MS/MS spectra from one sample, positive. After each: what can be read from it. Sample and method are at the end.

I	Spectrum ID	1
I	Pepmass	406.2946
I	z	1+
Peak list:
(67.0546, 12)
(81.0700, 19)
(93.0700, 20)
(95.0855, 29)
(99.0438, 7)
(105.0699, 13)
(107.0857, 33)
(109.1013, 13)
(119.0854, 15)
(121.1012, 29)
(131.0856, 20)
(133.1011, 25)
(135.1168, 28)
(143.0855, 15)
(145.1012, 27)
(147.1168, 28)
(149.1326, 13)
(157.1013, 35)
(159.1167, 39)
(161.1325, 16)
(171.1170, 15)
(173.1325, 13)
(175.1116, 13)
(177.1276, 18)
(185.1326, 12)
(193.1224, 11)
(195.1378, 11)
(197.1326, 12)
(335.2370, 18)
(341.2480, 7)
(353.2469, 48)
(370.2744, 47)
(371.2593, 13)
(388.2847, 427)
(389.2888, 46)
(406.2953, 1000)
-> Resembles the [M+H]+ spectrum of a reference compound (COC(=O)CCC(C)C1CCC2C3CC(=O)C4CC(O)CCC4(C)C3CCC12C, m/z 405.2999); the precursor differs by +N -CH. That gives C24H39NO4 ([M+H]+). The link is tentative. Retention time: 3.8 min.
Fragment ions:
- 406.2953: precursor
- 388.2847: C24H38NO3+
- 370.2744: C24H36NO2+
- 185.1326: C14H17+
- 177.1276: C12H17O+
- 175.1116: C12H15O+
- 173.1325: C13H17+
- 171.1170: C13H15+
- 161.1325: C12H17+
- 159.1167: C12H15+
- 157.1013: C12H13+
- 149.1326: C11H17+
- 147.1168: C11H15+
- 145.1012: C11H13+
- 143.0855: C11H11+
- 135.1168: C10H15+
- 133.1011: C10H13+
- 131.0856: C10H11+
- 121.1012: C9H13+
- 119.0854: C9H11+
- 109.1013: C8H13+
- 107.0857: C8H11+
- 105.0699: C8H9+
- 95.0855: C7H11+
- 93.0700: C7H9+
- 81.0700: C6H9+

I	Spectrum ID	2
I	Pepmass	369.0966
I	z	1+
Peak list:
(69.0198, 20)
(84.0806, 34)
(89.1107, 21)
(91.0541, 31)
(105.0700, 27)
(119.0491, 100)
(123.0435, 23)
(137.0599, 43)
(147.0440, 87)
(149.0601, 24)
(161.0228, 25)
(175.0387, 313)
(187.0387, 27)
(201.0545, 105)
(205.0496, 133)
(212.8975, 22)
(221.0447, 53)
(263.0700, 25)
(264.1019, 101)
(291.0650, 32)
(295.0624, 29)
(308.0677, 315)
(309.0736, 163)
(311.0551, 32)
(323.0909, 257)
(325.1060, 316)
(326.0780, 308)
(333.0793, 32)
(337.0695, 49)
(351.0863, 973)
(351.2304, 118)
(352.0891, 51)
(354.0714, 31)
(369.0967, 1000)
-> Ion formula C20H17O7+; adduct and structure open. Confidence 1.00. Retention time: 3.9 min.
Fragment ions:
- 369.0967: precursor
- 351.0863: C20H15O6+
- 337.0695: C19H13O6+
- 326.0780: C18H14O6+•
- 325.1060: C19H17O5+
- 323.0909: C19H15O5+
- 308.0677: C18H12O5+•
- 221.0447: C11H9O5+
- 205.0496: C11H9O4+
- 201.0545: C12H9O3+
- 175.0387: C10H7O3+
- 147.0440: C9H7O2+
- 137.0599: C8H9O2+
- 119.0491: C8H7O+

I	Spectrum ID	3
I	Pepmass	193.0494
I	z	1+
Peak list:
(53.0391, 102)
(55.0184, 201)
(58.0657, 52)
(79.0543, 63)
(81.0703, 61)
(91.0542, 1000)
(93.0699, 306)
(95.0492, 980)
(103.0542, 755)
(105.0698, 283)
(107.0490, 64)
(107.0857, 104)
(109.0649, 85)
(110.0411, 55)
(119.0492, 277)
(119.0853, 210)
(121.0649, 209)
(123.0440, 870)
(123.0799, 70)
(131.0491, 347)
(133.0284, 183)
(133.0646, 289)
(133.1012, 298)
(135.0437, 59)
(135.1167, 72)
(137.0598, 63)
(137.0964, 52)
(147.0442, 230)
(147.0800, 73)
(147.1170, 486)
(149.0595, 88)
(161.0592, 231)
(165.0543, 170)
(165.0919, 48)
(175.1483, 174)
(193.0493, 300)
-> Ion formula C10H9O4+; adduct and structure open. Confidence 0.99. Retention time: 3.9 min.
Fragment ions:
- 193.0493: precursor
- 165.0543: C9H9O3+
- 149.0595: C9H9O2+
- 147.0442: C9H7O2+
- 137.0598: C8H9O2+
- 135.0437: C8H7O2+
- 133.0284: C8H5O2+
- 131.0491: C9H7O+
- 123.0440: C7H7O2+
- 121.0649: C8H9O+
- 119.0492: C8H7O+
- 109.0649: C7H9O+
- 107.0490: C7H7O+
- 105.0698: C8H9+
- 103.0542: C8H7+
- 95.0492: C6H7O+
- 93.0699: C7H9+
- 91.0542: C7H7+
- 79.0543: C6H7+
- 55.0184: C3H3O+
- 53.0391: C4H5+

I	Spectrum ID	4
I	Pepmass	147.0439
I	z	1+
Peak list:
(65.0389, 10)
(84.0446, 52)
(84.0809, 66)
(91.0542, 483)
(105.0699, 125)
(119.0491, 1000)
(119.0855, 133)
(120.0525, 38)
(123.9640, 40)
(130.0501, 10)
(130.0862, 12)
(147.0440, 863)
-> Ion formula C9H7O2+; adduct and structure open. Confidence 1.00. Retention time: 3.9 min.
Fragment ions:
- 147.0440: precursor
- 119.0491: C8H7O+
- 91.0542: C7H7+

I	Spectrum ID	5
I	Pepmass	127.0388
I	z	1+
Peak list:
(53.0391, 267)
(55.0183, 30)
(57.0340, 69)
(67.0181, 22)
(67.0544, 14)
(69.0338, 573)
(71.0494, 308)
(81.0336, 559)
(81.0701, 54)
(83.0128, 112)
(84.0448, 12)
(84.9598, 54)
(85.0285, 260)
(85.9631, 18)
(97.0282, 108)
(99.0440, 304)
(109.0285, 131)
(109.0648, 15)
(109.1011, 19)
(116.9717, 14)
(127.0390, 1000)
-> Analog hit: Monomethyl glutaric acid | COC(=O)CCCC(=O)O | [M+H-H2O]+ | delta -2.0157 | -H2. Ion formula C6H7O3+. The formula is firmer than the structure. Retention time: 3.9 min.
Fragment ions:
- 127.0390: precursor
- 109.0285: C6H5O2+
- 99.0440: C5H7O2+
- 97.0282: C5H5O2+
- 85.0285: C4H5O2+
- 83.0128: C4H3O2+
- 81.0336: C5H5O+
- 71.0494: C4H7O+
- 69.0338: C4H5O+
- 67.0181: C4H3O+
- 57.0340: C3H5O+
- 55.0183: C3H3O+
- 53.0391: C4H5+

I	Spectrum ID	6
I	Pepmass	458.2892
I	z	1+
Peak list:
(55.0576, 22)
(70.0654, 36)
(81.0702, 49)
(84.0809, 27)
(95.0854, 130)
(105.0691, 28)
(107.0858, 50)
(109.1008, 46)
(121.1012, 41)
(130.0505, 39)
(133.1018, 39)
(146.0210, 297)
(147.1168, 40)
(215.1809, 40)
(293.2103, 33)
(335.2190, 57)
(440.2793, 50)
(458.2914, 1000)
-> Tentative composition C27H40NO5+. Confidence 0.81. Retention time: 3.9 min.
Fragment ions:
- 458.2914: precursor
- 440.2793: C27H38NO4+
- 293.2103: C18H29O3+
- 147.1168: C11H15+
- 133.1018: C10H13+
- 130.0505: C5H8NO3+
- 121.1012: C9H13+
- 109.1008: C8H13+
- 107.0858: C8H11+
- 105.0691: C8H9+
- 95.0854: C7H11+
- 84.0809: C5H10N+
- 81.0702: C6H9+
- 70.0654: C4H8N+

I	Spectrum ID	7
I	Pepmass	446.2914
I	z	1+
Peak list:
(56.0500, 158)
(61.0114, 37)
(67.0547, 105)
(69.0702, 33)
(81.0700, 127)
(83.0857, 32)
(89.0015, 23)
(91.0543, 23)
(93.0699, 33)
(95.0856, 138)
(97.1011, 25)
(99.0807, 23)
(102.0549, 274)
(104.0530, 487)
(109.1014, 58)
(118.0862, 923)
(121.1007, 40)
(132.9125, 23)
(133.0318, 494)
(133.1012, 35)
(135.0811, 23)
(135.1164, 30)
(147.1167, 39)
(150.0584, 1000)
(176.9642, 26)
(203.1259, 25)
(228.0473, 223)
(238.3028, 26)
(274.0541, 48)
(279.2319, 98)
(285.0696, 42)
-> Likely formula C23H43NO5S ([M+H]+, ion C23H44NO5S+). Confidence 0.91. Retention time: 4.0 min.
Fragment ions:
- 279.2319: C18H31O2+
- 150.0584: C5H12NO2S+
- 133.0318: C5H9O2S+
- 118.0862: C5H12NO2+
- 109.1014: C8H13+
- 104.0530: C4H10NS+
- 102.0549: C4H8NO2+
- 95.0856: C7H11+
- 81.0700: C6H9+
- 67.0547: C5H7+
- 56.0500: C3H6N+

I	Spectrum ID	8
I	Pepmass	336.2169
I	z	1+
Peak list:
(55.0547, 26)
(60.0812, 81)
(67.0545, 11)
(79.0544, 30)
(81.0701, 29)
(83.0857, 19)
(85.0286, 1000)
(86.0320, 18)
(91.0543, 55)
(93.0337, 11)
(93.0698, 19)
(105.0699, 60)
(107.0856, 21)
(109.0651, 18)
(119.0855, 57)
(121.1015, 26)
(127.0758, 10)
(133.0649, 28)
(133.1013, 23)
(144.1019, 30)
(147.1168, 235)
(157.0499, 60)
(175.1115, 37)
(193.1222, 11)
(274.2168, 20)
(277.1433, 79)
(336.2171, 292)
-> Ion formula C19H30NO4+; adduct and structure open. Class: Fatty Acyls. Confidence 1.00. Retention time: 4.0 min.
Fragment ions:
- 336.2171: precursor
- 277.1433: C16H21O4+
- 157.0499: C7H9O4+
- 147.1168: C11H15+
- 119.0855: C9H11+
- 105.0699: C8H9+
- 91.0543: C7H7+
- 85.0286: C4H5O2+
- 60.0812: C3H10N+

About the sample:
Organism: Mus musculus
Instrument: Q Exactive
Preparation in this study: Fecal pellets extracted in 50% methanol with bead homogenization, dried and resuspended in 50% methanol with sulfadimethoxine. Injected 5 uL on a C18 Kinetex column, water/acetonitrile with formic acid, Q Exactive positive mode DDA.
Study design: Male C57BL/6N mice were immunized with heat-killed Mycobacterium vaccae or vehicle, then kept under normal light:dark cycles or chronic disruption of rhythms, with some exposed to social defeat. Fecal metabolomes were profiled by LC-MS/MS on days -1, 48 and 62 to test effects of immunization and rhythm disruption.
Strain: C57BL/6N
Social defeat: SD
Method: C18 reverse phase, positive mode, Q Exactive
Material: feces
Latitude and longitude as deposited: 40.10 N, 107.25 W
Setting: normal light:dark cycle
Treatment: vehicle (borate-buffered saline)
Time: day 62
Title: ONR Primary - Stool
